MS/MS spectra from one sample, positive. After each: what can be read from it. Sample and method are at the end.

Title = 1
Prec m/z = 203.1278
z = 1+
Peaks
147.117/57.3
133.101/39.4
125.096/100.0 = C8H13O+
119.086/33.7 = C9H11+
109.101/37.5 = C8H13+
107.086/51.7 = C8H11+
105.070/29.9 = C8H9+
97.101/97.5 = C7H13+
95.086/46.1 = C7H11+
83.086/31.7 = C6H11+
Assignment: Likely formula C10H18O4 ([M+H]+, ion C10H19O4+). Confidence 0.98. RT 457 s.
Ranked candidates for C10H18O4 [M+H]+: COC(=O)CCCCCCCC(=O)O (16%); Sebacic acid, O=C(O)CCCCCCCCC(=O)O (15%); something else (69%)

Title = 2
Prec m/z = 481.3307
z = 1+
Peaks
363.267/63.7
189.164/53.9 = C14H21+
161.096/100.0 = C11H13O+
135.117/49.4
133.101/65.3
121.101/60.5
119.086/81.7 = C9H11+
95.086/77.0 = C7H11+
83.049/70.3 = C5H7O+
81.070/67.1 = C6H9+
Assignment: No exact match. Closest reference: enoxolone, CC1(C(=O)O)CCC2(C)CCC3(C)C(=CC(=O)C4C5(C)CCC(O)C(C)(C)C5CCC43C)C2C1 ([M+H-H2O]+ 453.3363), shifted by +27.9949 (+CO). That gives C31H45O4+. Treat the relationship as a lead only. RT 458 s.

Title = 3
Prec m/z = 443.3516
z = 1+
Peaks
443.353/100.0 = precursor
133.101/8.8
109.101/11.1 = C8H13+
97.101/10.7 = C7H13+
95.086/16.4 = C7H11+
83.086/16.2 = C6H11+
81.070/14.7 = C6H9+
71.086/9.1 = C5H11+
69.070/22.7 = C5H9+
57.070/11.2 = C4H9+
Assignment: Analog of Ergosterol peroxide (CC(C)C(C)C=CC(C)C1CCC2C1(C)CCC1C23C=CC2(CC(O)CCC12C)OO3); mass difference +14.0157, +CH2. Likely C29H46O3, observed as [M+H]+. Treat the relationship as a lead only. RT 462 s.

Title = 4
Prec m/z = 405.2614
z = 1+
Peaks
405.261/23.1 = precursor
373.235/100.0 = C21H34NaO4+
359.219/77.3 = C20H32NaO4+
345.204/4.0
Assignment: Likely formula C22H38O5 ([M+Na]+, ion C22H38NaO5+). Confidence 0.97. RT 466 s.

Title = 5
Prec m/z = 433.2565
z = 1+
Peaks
331.189/51.6 = C18H28NaO4+
317.208/65.5 = C18H30NaO3+
253.141/100.0 = C12H22NaO4+
121.101/24.5
109.101/29.4 = C8H13+
107.086/24.6 = C8H11+
95.086/35.6 = C7H11+
81.070/26.9 = C6H9+
69.070/28.2 = C5H9+
67.055/21.2 = C5H7+
Assignment: Likely formula C23H38O6 ([M+Na]+, ion C23H38NaO6+). Confidence 0.90. RT 466 s.
Ranked candidates for C23H38O6 [M+Na]+: CCC(C)C(=O)OC1CCCC2C=CC(C)C(CCC(O)CC(O)CC(=O)O)C21 (13%); CC(C)(C)C(=O)OCC1(CO)CC(=CCCCCCCCCCCC=O)C(=O)O1 (7%); something else (80%)

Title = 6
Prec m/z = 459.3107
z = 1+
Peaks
315.232/100.0 = C21H31O2+
191.106/21.7 = C12H15O2+
149.133/54.8 = C11H17+
121.101/14.3
107.086/19.8 = C8H11+
95.086/16.6 = C7H11+
93.070/18.4 = C7H9+
83.086/20.1 = C6H11+
81.070/15.5 = C6H9+
69.070/48.8 = C5H9+
Assignment: The ion is C28H43O5+. Likely class: Prenol lipids. Confidence 0.98. RT 468 s.

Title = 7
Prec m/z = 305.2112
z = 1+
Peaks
305.211/100.0 = precursor
273.185/51.4
177.127/55.7 = C12H17O+
161.096/65.3 = C11H13O+
133.101/42.9
125.096/41.9 = C8H13O+
121.065/34.8 = C8H9O+
107.049/87.3 = C7H7O+
95.086/70.9 = C7H11+
81.070/63.8 = C6H9+
Assignment: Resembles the [M+H-H2O]+ spectrum of FA 18:3;O2 (m/z 293.2111); the precursor differs by +C. That gives C19H29O3+. The link is tentative. RT 471 s.

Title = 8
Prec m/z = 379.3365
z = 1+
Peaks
379.336/100.0 = precursor
211.148/6.0 = C16H19+
171.117/5.7 = C13H15+
159.117/36.3 = C12H15+
157.101/53.0 = C12H13+
109.101/6.2 = C8H13+
97.101/7.3 = C7H13+
95.086/14.8 = C7H11+
81.070/12.0 = C6H9+
57.070/5.9 = C4H9+
Assignment: The ion is C28H43+. Confidence 0.93. RT 472 s.

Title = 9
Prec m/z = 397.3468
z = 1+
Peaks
397.347/99.5 = precursor
379.336/100.0 = C28H43+
239.179/30.4 = C18H23+
225.164/38.3 = C17H21+
213.164/35.7 = C16H21+
211.148/49.0 = C16H19+
199.148/35.7 = C15H19+
159.117/32.4 = C12H15+
157.101/33.1 = C12H13+
81.070/33.3 = C6H9+
Assignment: The ion is C28H45O+. Likely class: Steroids and steroid derivatives. Confidence 1.00. RT 472 s.

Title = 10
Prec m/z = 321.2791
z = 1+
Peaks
321.279/16.4 = precursor
137.133/11.6 = C10H17+
123.117/28.8 = C9H15+
121.101/11.2
109.101/52.8 = C8H13+
95.086/100.0 = C7H11+
83.086/10.2 = C6H11+
81.070/97.2 = C6H9+
69.070/13.2 = C5H9+
67.055/64.3 = C5H7+
Assignment: The ion is C21H37O2+. Confidence 1.00. RT 477 s.

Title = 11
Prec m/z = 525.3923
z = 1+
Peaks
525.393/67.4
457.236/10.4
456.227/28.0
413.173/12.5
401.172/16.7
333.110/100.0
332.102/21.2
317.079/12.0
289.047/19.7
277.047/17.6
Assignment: Not annotated. RT 477 s.

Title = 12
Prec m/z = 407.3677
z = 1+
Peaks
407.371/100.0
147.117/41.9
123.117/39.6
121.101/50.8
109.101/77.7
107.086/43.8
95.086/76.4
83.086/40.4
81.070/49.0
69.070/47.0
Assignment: Not annotated. RT 479 s.

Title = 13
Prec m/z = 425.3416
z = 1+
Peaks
425.342/48.6 = precursor
135.117/42.9
133.101/41.0
121.101/41.4
109.101/100.0 = C8H13+
107.086/42.9 = C8H11+
95.086/67.1 = C7H11+
83.086/39.4 = C6H11+
81.070/54.7 = C6H9+
69.070/61.9 = C5H9+
Assignment: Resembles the [M+H-H2O]+ spectrum of Katonic acid methyl ester (COC(=O)C1(C)CCC2(C)CCC3(C)C(=CCC4C5(C)CCC(O)C(C)(C)C5CCC43C)C2C1, m/z 453.3727); the precursor differs by -C2H4. Ion formula C29H45O2+. The scaffold is a hypothesis. RT 484 s.

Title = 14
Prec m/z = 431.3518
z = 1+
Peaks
413.342/26.3 = C28H45O2+
275.274/41.4 = C20H35+
163.148/34.2 = C12H19+
135.117/43.4
121.101/25.5
109.101/27.0 = C8H13+
95.086/49.6 = C7H11+
93.070/25.3 = C7H9+
81.070/100.0 = C6H9+
69.070/36.0 = C5H9+
Assignment: The ion is C28H47O3+. Confidence 1.00. RT 484 s.

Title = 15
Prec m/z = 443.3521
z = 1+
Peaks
443.358/24.6 = precursor
287.201/100.0 = C19H27O2+
109.101/24.2 = C8H13+
107.086/17.8 = C8H11+
95.086/24.4 = C7H11+
83.086/83.3 = C6H11+
81.070/27.3 = C6H9+
69.070/32.8 = C5H9+
57.070/16.1 = C4H9+
55.055/16.1 = C4H7+
Assignment: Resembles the [M+H-H2O]+ spectrum of 24(S)-hydroxycholesterol (CC(C)C(O)CCC(C)C1CCC2C3CC=C4CC(O)CCC4(C)C3CCC12C, m/z 385.3465); the precursor differs by +C2H2O2. That gives C29H47O3+. The formula is firmer than the structure. RT 486 s.

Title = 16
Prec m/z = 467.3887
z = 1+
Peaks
217.195/100.0 = C16H25+
203.180/44.9 = C15H23+
191.179/30.3 = C14H23+
189.164/32.6 = C14H21+
161.133/36.3 = C12H17+
147.117/32.8
121.101/23.7
109.101/82.1 = C8H13+
95.086/35.7 = C7H11+
81.070/23.9 = C6H9+
Assignment: The ion is C32H51O2+. Likely class: Prenol lipids. Confidence 1.00. RT 486 s.

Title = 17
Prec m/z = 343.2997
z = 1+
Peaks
343.300/100.0 = precursor
325.289/52.4 = C24H37+
191.179/39.2 = C14H23+
149.133/44.2 = C11H17+
135.117/46.0
121.101/42.0
113.096/75.6
109.101/77.1 = C8H13+
95.086/76.7 = C7H11+
81.070/42.1 = C6H9+
Assignment: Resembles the [M+H-H2O]+ spectrum of 24(S)-hydroxycholesterol (CC(C)C(O)CCC(C)C1CCC2C3CC=C4CC(O)CCC4(C)C3CCC12C, m/z 385.3465); the precursor differs by -C3H6. Ion formula C24H39O+. The formula is firmer than the structure. RT 490 s.

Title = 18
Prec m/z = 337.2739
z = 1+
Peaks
305.247/59.7
207.174/100.0 = C14H23O+
135.117/25.6
121.101/29.6
107.086/32.3 = C8H11+
95.086/46.6 = C7H11+
93.070/43.9 = C7H9+
81.070/46.2 = C6H9+
69.070/26.8 = C5H9+
67.055/32.7 = C5H7+
Assignment: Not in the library, but it fragments like FA 18:3;O offset by +42.0470 = +C3H6. Ion C21H37O3+, neutral C21H36O3. Reads as C3H6 more (longer chain). The scaffold is a hypothesis. RT 490 s.

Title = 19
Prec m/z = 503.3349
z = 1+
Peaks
503.333/100.0 = precursor
331.225/32.0 = C19H32NaO3+
315.229/8.7 = C19H32NaO2+
247.131/10.8 = C13H20NaO3+
225.110/41.8 = C10H18NaO4+
211.094/89.7 = C9H16NaO4+
195.099/16.0 = C9H16NaO3+
105.034/10.1 = C7H5O+
95.086/10.1 = C7H11+
81.070/12.6 = C6H9+
Assignment: Likely formula C28H48O6 ([M+Na]+, ion C28H48NaO6+). Likely class: Fatty Acyls. Confidence 0.91. RT 494 s.

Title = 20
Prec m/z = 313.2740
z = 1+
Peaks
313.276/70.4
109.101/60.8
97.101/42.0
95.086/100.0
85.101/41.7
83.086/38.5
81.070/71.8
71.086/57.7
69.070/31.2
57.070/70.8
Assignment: Not annotated. RT 495 s.

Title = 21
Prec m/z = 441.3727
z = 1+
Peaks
441.376/94.1 = precursor
233.190/92.0 = C16H25O+
191.179/92.8 = C14H23+
135.117/70.9
123.117/90.4 = C9H15+
121.101/60.0
109.101/77.4 = C8H13+
107.086/54.4 = C8H11+
95.086/100.0 = C7H11+
81.070/79.7 = C6H9+
Assignment: Tentative: 22-Hydoxy-2-hopen-1-one (C30H48O2, [M+H]+), C1(C)(C)C=CC(=O)C2(C)C1CCC1(C)C2CCC2C3(C)CCC(C(C)(C)O)C3CCC21C, or a close isomer. RT 498 s.

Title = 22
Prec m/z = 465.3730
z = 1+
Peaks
215.180/67.5 = C16H23+
201.164/63.4 = C15H21+
189.164/93.1 = C14H21+
159.117/48.8 = C12H15+
147.117/47.6
133.101/44.9
119.086/43.4 = C9H11+
109.101/100.0 = C8H13+
107.086/43.2 = C8H11+
95.086/59.3 = C7H11+
Assignment: The ion is C32H49O2+. Likely class: Prenol lipids. Confidence 1.00. RT 501 s.

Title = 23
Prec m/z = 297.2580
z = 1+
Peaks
297.258/95.7 = precursor
201.163/14.7 = C15H21+
189.164/16.1 = C14H21+
187.148/37.2 = C14H19+
173.132/15.8 = C13H17+
159.117/39.2 = C12H15+
145.101/18.1 = C11H13+
107.086/100.0 = C8H11+
95.085/16.4 = C7H11+
79.055/18.4 = C6H7+
Assignment: The ion is C22H33+. Confidence 0.92. RT 502 s.

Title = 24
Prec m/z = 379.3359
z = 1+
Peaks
379.336/100.0 = precursor
173.133/22.1 = C13H17+
159.117/27.1 = C12H15+
157.101/36.3 = C12H13+
147.117/21.1
145.101/30.4 = C11H13+
109.101/21.9 = C8H13+
95.086/27.1 = C7H11+
81.070/41.8 = C6H9+
69.070/16.7 = C5H9+
Assignment: The ion is C28H43+. Likely class: Steroids and steroid derivatives. Confidence 0.92. RT 503 s.

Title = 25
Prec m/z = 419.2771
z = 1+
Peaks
419.277/100.0 = precursor
153.055/34.5 = C8H9O3+
139.039/14.7 = C7H7O3+
125.060/18.7 = C7H9O2+
109.101/6.6 = C8H13+
107.086/6.7 = C8H11+
95.086/5.5 = C7H11+
83.086/5.3 = C6H11+
71.086/6.1 = C5H11+
57.070/7.3 = C4H9+
Assignment: The ion is C23H40NaO5+. This ion alone may not settle the call. Confidence 0.95. RT 506 s.

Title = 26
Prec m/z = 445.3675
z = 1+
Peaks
445.371/48.5 = precursor
427.358/54.1 = C29H47O2+
409.347/46.1 = C29H45O+
177.091/100.0 = C11H13O2+
95.086/51.9 = C7H11+
85.101/45.8 = C6H13+
83.086/50.4 = C6H11+
71.086/62.1 = C5H11+
69.070/59.6 = C5H9+
57.070/61.3 = C4H9+
Assignment: The ion is C29H49O3+. Likely class: Steroids and steroid derivatives. Confidence 1.00. RT 509 s.

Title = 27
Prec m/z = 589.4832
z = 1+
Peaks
333.243/42.7 = C21H33O3+
313.274/100.0 = C19H37O3+
259.206/99.1 = C18H27O+
241.195/46.5 = C18H25+
161.132/49.9 = C12H17+
147.117/51.8
133.101/38.7
119.086/37.2 = C9H11+
95.086/42.6 = C7H11+
81.070/38.6 = C6H9+
Assignment: The ion is C37H65O5+. Likely class: Glycerolipids. Confidence 0.99. RT 509 s.

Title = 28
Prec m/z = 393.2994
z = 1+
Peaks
361.274/100.0 = C23H37O3+
209.154/8.2 = C13H21O2+
177.127/24.6 = C12H17O+
147.117/8.4
135.080/18.5 = C9H11O+
107.085/13.6 = C8H11+
95.086/10.1 = C7H11+
93.070/8.9 = C7H9+
81.070/11.8 = C6H9+
69.070/19.7 = C5H9+
Assignment: The ion is C24H41O4+. Confidence 0.99. RT 510 s.

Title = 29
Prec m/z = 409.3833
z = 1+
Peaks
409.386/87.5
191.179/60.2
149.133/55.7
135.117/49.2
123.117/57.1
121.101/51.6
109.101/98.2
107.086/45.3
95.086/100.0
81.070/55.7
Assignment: No annotation. RT 510 s.

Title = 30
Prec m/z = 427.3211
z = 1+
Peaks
191.179/37.4 = C14H23+
149.132/48.3 = C11H17+
135.117/43.7
123.117/36.5 = C9H15+
109.101/66.2 = C8H13+
107.086/43.3 = C8H11+
95.086/75.1 = C7H11+
83.086/47.2 = C6H11+
81.070/100.0 = C6H9+
69.070/49.4 = C5H9+
Assignment: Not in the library, but it fragments like Alpha-Boswellic acid (CC1(C)CCC2(C)CCC3(C)C(=CCC4C5(C)CCC(O)C(C)(C(=O)O)C5CCC43C)C2C1) offset by -30.0470 = -C2H6. That gives C28H42O3 ([M+H]+). The link is tentative. RT 513 s.

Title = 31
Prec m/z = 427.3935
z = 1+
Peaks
409.346/47.3
149.133/39.3 = C11H17+
123.117/39.7 = C9H15+
121.101/44.7
109.101/65.4 = C8H13+
107.086/41.1 = C8H11+
95.085/71.8 = C7H11+
83.086/73.1 = C6H11+
81.070/100.0 = C6H9+
69.070/94.7 = C5H9+
Assignment: Likely formula C30H50O ([M+H]+, ion C30H51O+). Likely class: Prenol lipids. Confidence 0.92. RT 513 s.
Ranked candidates for C30H50O [M+H]+: Friedelin, CC1C(=O)CCC2C1(C)CCC1C2(C)CCC2(C)C3CC(C)(C)CCC3(C)CCC12C (48%); Germanicol, CC1(C)C=C2C3CCC4C5(C)CCC(O)C(C)(C)C5CCC4(C)C3(C)CCC2(C)CC1 (8%); CC1C(=O)CCC2C1(C)CCC1(C)C3(C)CCC4(C)CCC(C)(C)CC4C3CCC21C (5%); CC1CC(C)(C)CC2C1CCC1(C)C3CCC4(C)C(C)C(=O)CCC4C3(C)CCC21C (3%); something else (36%)

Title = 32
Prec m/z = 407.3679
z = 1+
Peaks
407.368/100.0 = precursor
175.148/21.8 = C13H19+
161.132/21.6 = C12H17+
135.117/21.8
121.101/23.0
119.086/21.4 = C9H11+
109.101/40.9 = C8H13+
107.085/22.8 = C8H11+
95.085/44.7 = C7H11+
81.070/28.7 = C6H9+
Assignment: The ion is C30H47+. Confidence 0.97. RT 516 s.

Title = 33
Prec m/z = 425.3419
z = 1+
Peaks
425.339/51.0 = precursor
149.133/53.6 = C11H17+
135.117/65.4
123.117/54.1 = C9H15+
121.101/67.9
109.101/100.0 = C8H13+
107.085/58.7 = C8H11+
95.086/93.3 = C7H11+
81.070/68.1 = C6H9+
69.070/57.4 = C5H9+
Assignment: Level 3: related to the [M+H-H2O]+ ion of Katonic acid methyl ester, COC(=O)C1(C)CCC2(C)CCC3(C)C(=CCC4C5(C)CCC(O)C(C)(C)C5CCC43C)C2C1, with -C2H4 (-28.0313 Da). Ion formula C29H45O2+. The link is tentative. RT 519 s.

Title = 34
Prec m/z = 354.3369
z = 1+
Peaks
354.337/100.0 = precursor
312.326/13.6 = C20H42NO+
294.315/8.3 = C20H40N+
282.317/8.3 = C19H40N+
161.160/5.4
97.101/6.1 = C7H13+
95.085/7.4 = C7H11+
95.016/8.1
79.021/6.0
60.045/10.8 = C2H6NO+
Assignment: The ion is C22H44NO2+. Confidence 0.99. RT 519 s.

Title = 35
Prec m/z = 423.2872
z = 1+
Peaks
423.287/100.0 = precursor
149.133/15.0 = C11H17+
135.117/20.5
123.117/20.8 = C9H15+
121.101/23.6
109.101/29.9 = C8H13+
107.086/20.6 = C8H11+
95.086/31.3 = C7H11+
81.070/24.1 = C6H9+
69.070/15.4 = C5H9+
Assignment: Ion formula probably C26H40NaO3+. This ion alone may not settle the call. Confidence 0.57. RT 522 s.

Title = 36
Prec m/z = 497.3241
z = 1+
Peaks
497.326/100.0 = precursor
479.350/13.7
465.296/26.4 = C28H42NaO4+
277.216/9.9 = C18H29O2+
261.149/9.1 = C16H21O3+
147.117/10.2
135.117/11.7
107.085/10.3 = C8H11+
95.085/15.5 = C7H11+
81.070/13.4 = C6H9+
Assignment: The ion is C29H46NaO5+. This ion alone may not settle the call. Confidence 0.91. RT 524 s.

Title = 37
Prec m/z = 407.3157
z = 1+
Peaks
361.274/100.0 = C23H37O3+
177.128/22.2 = C12H17O+
147.117/8.8
135.117/8.4
135.080/13.9 = C9H11O+
115.112/9.0 = C7H15O+
107.085/9.4 = C8H11+
95.086/10.0 = C7H11+
81.070/11.7 = C6H9+
69.070/15.5 = C5H9+
Assignment: The ion is C25H43O4+. Confidence 0.94. RT 526 s.

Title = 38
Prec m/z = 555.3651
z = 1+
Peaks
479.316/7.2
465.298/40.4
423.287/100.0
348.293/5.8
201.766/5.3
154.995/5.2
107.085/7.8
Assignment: Unknown. RT 527 s.

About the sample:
Source given for the study: environmental samples
Instrument: Q Exactive
Method: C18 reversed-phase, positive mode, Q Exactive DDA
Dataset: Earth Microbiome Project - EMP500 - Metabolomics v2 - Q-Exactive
